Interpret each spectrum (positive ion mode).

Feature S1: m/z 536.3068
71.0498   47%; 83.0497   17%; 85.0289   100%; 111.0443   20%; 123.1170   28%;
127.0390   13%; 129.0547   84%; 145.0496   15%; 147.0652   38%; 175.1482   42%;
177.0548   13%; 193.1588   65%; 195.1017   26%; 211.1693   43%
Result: C25H46NO11+; most likely C25H42O11 as [M+NH4]+. No structure assigned. RT = 4.6 min.
Peak formulas, by exact mass: 71.0498 C4H7O+ | 83.0497 C5H7O+ | 85.0289 C4H5O2+ | 111.0443 C6H7O2+ | 123.1170 C9H15+ | 127.0390 C6H7O3+ | 129.0547 C6H9O3+ | 145.0496 C6H9O4+ | 147.0652 C6H11O4+ | 175.1482 C13H19+ | 177.0548 C10H9O3+ | 193.1588 C13H21O+ | 195.1017 C11H15O3+ | 211.1693 C13H23O2+

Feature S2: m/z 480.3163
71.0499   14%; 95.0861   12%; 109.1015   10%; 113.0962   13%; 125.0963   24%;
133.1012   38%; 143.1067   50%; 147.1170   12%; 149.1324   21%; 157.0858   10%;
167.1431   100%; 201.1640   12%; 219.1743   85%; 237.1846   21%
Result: C23H46NO9+; most likely C23H42O9 as [M+NH4]+. No structure assigned. RT = 4.6 min.
Peak formulas, by exact mass: 71.0499 C4H7O+ | 95.0861 C7H11+ | 109.1015 C8H13+ | 113.0962 C7H13O+ | 125.0963 C8H13O+ | 133.1012 C10H13+ | 143.1067 C8H15O2+ | 147.1170 C11H15+ | 149.1324 C11H17+ | 157.0858 C8H13O3+ | 167.1431 C11H19O+ | 201.1640 C15H21+ | 219.1743 C15H23O+ | 237.1846 C15H25O2+

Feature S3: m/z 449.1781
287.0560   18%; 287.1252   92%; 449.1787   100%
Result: C21H30NaO9+; most likely C21H30O9 as [M+Na]+. No structure assigned. RT = 4.6 min.
Peak formulas, by exact mass: 287.1252 C15H20NaO4+ | 449.1787 precursor

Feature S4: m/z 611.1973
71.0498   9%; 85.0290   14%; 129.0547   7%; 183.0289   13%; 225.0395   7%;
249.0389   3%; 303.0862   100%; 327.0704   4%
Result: [M+H]+ of C28H34O15: Neohesperidin, COc1ccc(C2CC(=O)c3c(O)cc(OC4OC(CO)C(O)C(O)C4OC4OC(C)C(O)C(O)C4O)cc3O2)cc1O, or an isomer much like it. Class: Flavonoids. RT = 4.7 min.
Chance of each structure for C28H34O15 [M+H]+: Hesperidin, COc1ccc(C2CC(=O)c3c(O)cc(OC4OC(COC5OC(C)C(O)C(O)C5O)C(O)C(O)C4O)cc3O2)cc1O, p=30% | Neohesperidin, COc1ccc(C2CC(=O)c3c(O)cc(OC4OC(CO)C(O)C(O)C4OC4OC(C)C(O)C(O)C4O)cc3O2)cc1O, p=18% | Clematin, COc1cc(C2CC(=O)c3c(O)cc(OC4OC(COC5OC(C)C(O)C(O)C5O)C(O)C(O)C4O)cc3O2)ccc1O, p=4% | other, p=48%
Peak formulas, by exact mass: 71.0498 C4H7O+ | 85.0290 C4H5O2+ | 129.0547 C6H9O3+ | 183.0289 C8H7O5+ | 225.0395 C10H9O6+ | 303.0862 C16H15O6+ | 327.0704 C14H15O9+

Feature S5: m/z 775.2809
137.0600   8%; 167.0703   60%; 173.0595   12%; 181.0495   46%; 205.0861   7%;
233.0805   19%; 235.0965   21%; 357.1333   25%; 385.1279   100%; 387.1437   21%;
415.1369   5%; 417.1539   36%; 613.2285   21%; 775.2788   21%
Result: The ion is C38H47O17+. RT = 4.7 min.
Peak formulas, by exact mass: 137.0600 C8H9O2+ | 167.0703 C9H11O3+ | 173.0595 C11H9O2+ | 181.0495 C9H9O4+ | 205.0861 C12H13O3+ | 233.0805 C13H13O4+ | 235.0965 C13H15O4+ | 357.1333 C20H21O6+ | 385.1279 C21H21O7+ | 387.1437 C21H23O7+ | 417.1539 C22H25O8+ | 613.2285 C32H37O12+ | 775.2788 precursor

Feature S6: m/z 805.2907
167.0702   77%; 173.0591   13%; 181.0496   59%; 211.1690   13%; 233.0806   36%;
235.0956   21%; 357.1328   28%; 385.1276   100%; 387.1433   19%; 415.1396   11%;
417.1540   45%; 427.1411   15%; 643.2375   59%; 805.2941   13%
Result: The ion is C39H49O18+. RT = 4.6 min.
Peak formulas, by exact mass: 167.0702 C9H11O3+ | 173.0591 C11H9O2+ | 181.0496 C9H9O4+ | 211.1690 C13H23O2+ | 233.0806 C13H13O4+ | 357.1328 C20H21O6+ | 385.1276 C21H21O7+ | 387.1433 C21H23O7+ | 415.1396 C22H23O8+ | 417.1540 C22H25O8+ | 643.2375 C33H39O13+ | 805.2941 precursor

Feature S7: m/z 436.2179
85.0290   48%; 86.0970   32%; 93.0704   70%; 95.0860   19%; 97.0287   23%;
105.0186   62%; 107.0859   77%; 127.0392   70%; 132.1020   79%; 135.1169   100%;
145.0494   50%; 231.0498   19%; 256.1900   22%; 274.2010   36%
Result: The ion is C19H34NO10+. RT = 4.6 min.
Peak formulas, by exact mass: 85.0290 C4H5O2+ | 93.0704 C7H9+ | 95.0860 C7H11+ | 97.0287 C5H5O2+ | 105.0186 C3H5O4+ | 107.0859 C8H11+ | 127.0392 C6H7O3+ | 135.1169 C10H15+ | 145.0494 C6H9O4+ | 231.0498 C9H11O7+ | 256.1900 C14H26NO3+ | 274.2010 C14H28NO4+

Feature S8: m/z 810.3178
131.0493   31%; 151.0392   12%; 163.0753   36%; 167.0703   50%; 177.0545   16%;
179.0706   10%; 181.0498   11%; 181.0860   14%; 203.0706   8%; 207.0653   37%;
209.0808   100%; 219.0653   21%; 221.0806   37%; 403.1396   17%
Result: C38H52NO18+; most likely C38H48O18 as [M+NH4]+. No structure assigned. Class: Lignan glycosides. RT = 4.7 min.
Peak formulas, by exact mass: 131.0493 C9H7O+ | 151.0392 C8H7O3+ | 163.0753 C10H11O2+ | 167.0703 C9H11O3+ | 177.0545 C10H9O3+ | 179.0706 C10H11O3+ | 181.0498 C9H9O4+ | 181.0860 C10H13O3+ | 203.0706 C12H11O3+ | 207.0653 C11H11O4+ | 209.0808 C11H13O4+ | 219.0653 C12H11O4+ | 221.0806 C12H13O4+ | 403.1396 C21H23O8+

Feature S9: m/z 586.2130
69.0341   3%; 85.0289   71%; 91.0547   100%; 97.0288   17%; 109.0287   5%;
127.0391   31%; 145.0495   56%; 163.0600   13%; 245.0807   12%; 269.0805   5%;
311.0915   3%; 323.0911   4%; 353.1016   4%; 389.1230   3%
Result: C26H36NO14+; most likely C26H32O14 as [M+NH4]+. No structure assigned. RT = 4.6 min.
Peak formulas, by exact mass: 85.0289 C4H5O2+ | 91.0547 C7H7+ | 97.0288 C5H5O2+ | 109.0287 C6H5O2+ | 127.0391 C6H7O3+ | 145.0495 C6H9O4+ | 163.0600 C6H11O5+ | 245.0807 C14H13O4+ | 269.0805 C16H13O4+

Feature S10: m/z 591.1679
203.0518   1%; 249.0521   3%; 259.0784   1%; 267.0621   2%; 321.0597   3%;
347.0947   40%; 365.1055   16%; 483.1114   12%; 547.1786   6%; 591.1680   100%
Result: C26H32NaO14+; most likely C26H32O14 as [M+Na]+. No structure assigned. RT = 4.6 min.
Chance of each structure for C26H32O14 [M+Na]+: O=C(OCc1ccccc1)c1c(O)cccc1OC1OC(COC2OC(CO)C(O)C(O)C2O)C(O)C(O)C1O (in silico), p=13% | other, p=87%
Peak formulas, by exact mass: 249.0521 C14H10NaO3+ | 267.0621 C14H12NaO4+ | 347.0947 C12H20NaO10+ | 365.1055 C12H22NaO11+ | 483.1114 C19H24NaO13+ | 547.1786 C25H32NaO12+ (loss of CO2) | 591.1680 precursor

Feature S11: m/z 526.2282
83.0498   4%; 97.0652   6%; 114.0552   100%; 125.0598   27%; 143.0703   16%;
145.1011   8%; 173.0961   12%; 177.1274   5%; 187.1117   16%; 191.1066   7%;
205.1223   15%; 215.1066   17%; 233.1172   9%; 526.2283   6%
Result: The ion is C25H36NO11+. RT = 4.6 min.
Peak formulas, by exact mass: 97.0652 C6H9O+ | 114.0552 C5H8NO2+ | 125.0598 C7H9O2+ | 143.0703 C7H11O3+ | 145.1011 C11H13+ | 173.0961 C12H13O+ | 177.1274 C12H17O+ | 187.1117 C13H15O+ | 191.1066 C12H15O2+ | 205.1223 C13H17O2+ | 215.1066 C14H15O2+ | 233.1172 C14H17O3+ | 526.2283 precursor

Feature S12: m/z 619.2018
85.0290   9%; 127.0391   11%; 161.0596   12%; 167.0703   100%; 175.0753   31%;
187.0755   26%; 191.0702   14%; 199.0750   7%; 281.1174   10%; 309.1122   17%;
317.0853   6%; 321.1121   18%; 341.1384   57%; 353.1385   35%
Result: The ion is C30H35O14+. RT = 4.6 min.
Peak formulas, by exact mass: 85.0290 C4H5O2+ | 127.0391 C6H7O3+ | 161.0596 C10H9O2+ | 167.0703 C9H11O3+ | 175.0753 C11H11O2+ | 187.0755 C12H11O2+ | 191.0702 C11H11O3+ | 199.0750 C13H11O2+ | 281.1174 C18H17O3+ | 309.1122 C19H17O4+ | 321.1121 C20H17O4+ | 341.1384 C20H21O5+ | 353.1385 C21H21O5+

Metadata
Species: Kerria japonica
Acquired on: Orbitrap Fusion
Preparation in this study: Methanolic extracts of plant tissue analysed on an Orbitrap Fusion mass spectrometer.
Sample: method: Orbitrap Fusion; extract: methanol; material: leaf
Data set: Moroidin producing plant extracts
